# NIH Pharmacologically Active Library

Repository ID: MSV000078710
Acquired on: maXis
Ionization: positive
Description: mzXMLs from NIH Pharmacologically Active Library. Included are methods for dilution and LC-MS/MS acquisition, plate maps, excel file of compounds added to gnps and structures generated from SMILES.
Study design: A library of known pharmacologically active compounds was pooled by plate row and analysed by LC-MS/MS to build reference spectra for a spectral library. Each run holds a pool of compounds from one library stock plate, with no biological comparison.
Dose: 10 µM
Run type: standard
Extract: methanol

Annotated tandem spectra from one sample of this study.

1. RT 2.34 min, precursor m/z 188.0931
strong (>30%): 119.0602 [C7H7N2+ (C2H3N3 lost)] 144.0545 [C8H6N3+ (CH4N2 lost)] 146.0704 [C8H8N3+ (CH2N2 lost)]
medium (5-30%): 100.9339 143.8300 147.0728 171.9602
weak (<5%): 134.9349
Result: Amanozine, Nc1ncnc(Nc2ccccc2)n1; C9H9N5, [M+H]+. No standard was run. Estimated probability 0.91.
Structure candidates for C9H9N5 [M+H]+, most likely first: Amanozine, Nc1ncnc(Nc2ccccc2)n1, p=91% | other, p=9%

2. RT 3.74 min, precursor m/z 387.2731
strong (>30%): 205.1308
medium (5-30%): 178.1202 206.1329
weak (<5%): 122.9375 152.0503 156.9435 161.0947 162.7942 168.0829 176.1984 179.1134 [C8H16N2NaO+] 195.9510 201.0601 204.7713 205.9921 217.0810 230.0699
Result: Composition C20H36N4NaO2+; not identified further. Estimated probability 0.98.

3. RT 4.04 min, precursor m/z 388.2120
strong (>30%): 195.0654 [C10H11O4+]
medium (5-30%): 122.0371 131.0867 [C10H11+] 138.0680 139.0759 [C8H11O2+] 152.0462 154.0627 169.0856 [C9H13O3+] 196.0682 198.0531 [C12H8NO2+]
weak (<5%): 91.0552 [C7H7+] 109.0622 116.0617 124.0525 132.0889 151.0393 [C8H7O3+] 155.0658 156.0416 167.0721 199.0535
Result: Composition C22H30NO5+; not identified further. Likely class: Benzene and substituted derivatives. Estimated probability 1.00.

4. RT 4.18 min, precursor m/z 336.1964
strong (>30%): 128.0624 129.0693 [C10H9+] 336.1944 [C22H26NO2+ (precursor)]
medium (5-30%): 77.9567 84.9003 91.0548 [C7H7+] 92.0561 103.0551 [C8H7+] 115.0573 126.0501 126.0911 [C7H12NO+] 127.0570 128.8460 130.0797 138.0670 145.0643 [C10H9O+] 153.0754 154.0818 155.0691 156.0994 160.0354 165.0708 [C13H9+] 167.0858 [C13H11+] 169.0986 179.0073 181.1012 [C14H13+] 182.1043 253.1516 288.7238 290.1900 [C21H24N+ (CH2O2 lost)] 324.2174 334.2677
Result: Composition C22H26NO2+; not identified further. Likely class: Benzene and substituted derivatives. Estimated probability 0.96.

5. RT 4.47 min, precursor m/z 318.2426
strong (>30%): 91.0535 [C7H7+ benzyl/tropylium] 100.1115 [C6H14N+ (piece *CCN(CC)CC)] 163.0749 [C10H11O2+] 245.1517 [C16H21O2+ (piece *CCOC(=O)C(c1ccccc1)C1CCCCC1)]
medium (5-30%): 51.9107 76.0756 [C3H10NO+] 89.0392 [C7H5+] 92.0604 93.0633 96.0885 101.1139 105.0683 [C8H9+] 106.0726 109.0847 111.0074 116.0565 116.1079 [C6H14NO+ (piece *OCCN(CC)CC)] 130.9693 131.0855 [C10H11+] 139.8572 149.0563 152.1460 162.8780 165.0826 173.1332 [C13H17+ (piece *C(c1ccccc1)C1CCCCC1)] 178.0632 204.8938 211.8955 221.1171 221.9198 228.1268 253.9500 260.1310 264.8939 265.0267 318.2439 [C20H32NO2+ (precursor)]
Result: drofenine, CCN(CC)CCOC(=O)C(c1ccccc1)C1CCCCC1; C20H31NO2, [M+H]+. No standard was run. Estimated probability 1.00.
Structure candidates for C20H31NO2 [M+H]+, most likely first: drofenine, CCN(CC)CCOC(=O)C(c1ccccc1)C1CCCCC1, p=100% | other, p=0%

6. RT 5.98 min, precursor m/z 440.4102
strong (>30%): 283.2624 [C18H35O2+] 340.3203 [C21H42NO2+]
medium (5-30%): 71.9882 95.0863 [C7H11+] 102.0939 184.1701 [C11H22NO+] 262.0058 284.2666 300.2942 301.2861 341.3232 440.4056 [C27H54NO3+ (precursor)]
weak (<5%): 47.0062 61.0003 96.0904 106.9806 107.0856 109.1015 121.1004 [C9H13+] 123.1118 124.0034 133.1077 166.1532 168.0339 173.1314 204.1139 236.1962 282.2804 283.2174 285.8698 312.1330 313.1888 340.1812 342.3236 367.2054 384.3541
Result: Likely formula C27H53NO3 ([M+H]+, ion C27H54NO3+). Likely class: Fatty Acyls. Estimated probability 0.92.
Structure candidates for C27H53NO3 [M+H]+, most likely first: CCCCCCCCCCCCCCCC(=O)OCCN1C(C)(C)CC(O)CC1(C)C (in silico), p=21% | other, p=79%

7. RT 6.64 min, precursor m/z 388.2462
strong (>30%): 92.0580 121.1005 [C9H13+] 131.0847 [C10H11+] 133.0881 148.1134 [C10H14N+] 149.0957 [C10H13O+] 176.1074 [C11H14NO+] 194.1178 [C11H16NO2+] 276.1223 [C13H19NNaO4+] 328.2255 388.2456 [C21H35NNaO4+ (precursor)]
medium (5-30%): 48.9124 91.0581 105.0695 [C8H9+] 107.0526 107.0712 [C4H11O3+] 107.0856 [C8H11+] 111.0462 122.1047 125.0696 143.0100 [C7H4NaO2+] 150.0981 167.1113 177.1078 179.1059 183.2179 195.1209 208.8959 212.9223 216.1015 221.2384 243.3026 269.2491 [C17H33O2+] 276.1577 279.2090 289.1399 [C15H22NaO4+ (C6H13N lost)]
Result: Composition C21H35NNaO4+; not identified further. Another ion of the same compound would help confirm this. Estimated probability 0.90.

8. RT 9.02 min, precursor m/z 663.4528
strong (>30%): 383.1358 [C22H24O4P+] 439.2011 [C26H32O4P+] 495.2630 [C30H40O4P+] 496.2666 551.3227 [C34H48O4P+]
medium (5-30%): 136.1118 148.1172 158.9678 216.1288 226.9517 244.0201 263.9066 264.7803 307.1063 [C16H20O4P+] 309.1195 321.8633 327.0800 328.0684 331.2069 [C24H27O+] 370.7032 384.1428 393.8033 416.7520 425.3528 440.2000 440.2346 441.2057 457.2194 494.3395 494.7942 552.3355 607.3365 607.3870 [C38H56O4P+ (C4H8 lost)] 608.3918 661.4507 663.4471 [C42H64O4P+ (precursor)]
Result: Composition C42H64O4P+; not identified further. Estimated probability 0.99.
Structure candidates for C42H63O4P [M+H]+, most likely first: Tris(2,4-di-tert-butylphenyl)phosphate, CC(C)(C)c1ccc(OP(=O)(Oc2ccc(C(C)(C)C)cc2C(C)(C)C)Oc2ccc(C(C)(C)C)cc2C(C)(C)C)c(C(C)(C)C)c1, p=22% | other, p=78%

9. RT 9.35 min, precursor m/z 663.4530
strong (>30%): 383.1419 [C22H24O4P+] 439.2018 [C26H32O4P+] 495.2646 [C30H40O4P+] 496.2648 551.3215 [C34H48O4P+] 552.3306 607.3998
medium (5-30%): 102.0908 147.1136 202.8985 214.9113 232.9299 251.0466 251.2737 [C18H35+] 278.0691 307.1080 327.0741 [C18H16O4P+] 328.0818 378.8677 384.1450 440.2069 459.3240 471.1855 488.9509 495.0033 497.2834 [C30H42O4P+] 510.8526 519.5217 541.8587 549.8428 553.9059 554.3604 608.3961 608.4902 626.3380 649.1969
Result: Composition C42H64O4P+; not identified further. Estimated probability 0.98.
Structure candidates for C42H63O4P [M+H]+, most likely first: Tris(2,4-di-tert-butylphenyl)phosphate, CC(C)(C)c1ccc(OP(=O)(Oc2ccc(C(C)(C)C)cc2C(C)(C)C)Oc2ccc(C(C)(C)C)cc2C(C)(C)C)c(C(C)(C)C)c1, p=23% | tris(2,6-ditert-butylphenyl) phosphate, CC(C)(C)c1cccc(C(C)(C)C)c1OP(=O)(Oc1c(C(C)(C)C)cccc1C(C)(C)C)Oc1c(C(C)(C)C)cccc1C(C)(C)C, p=4% | other, p=73%
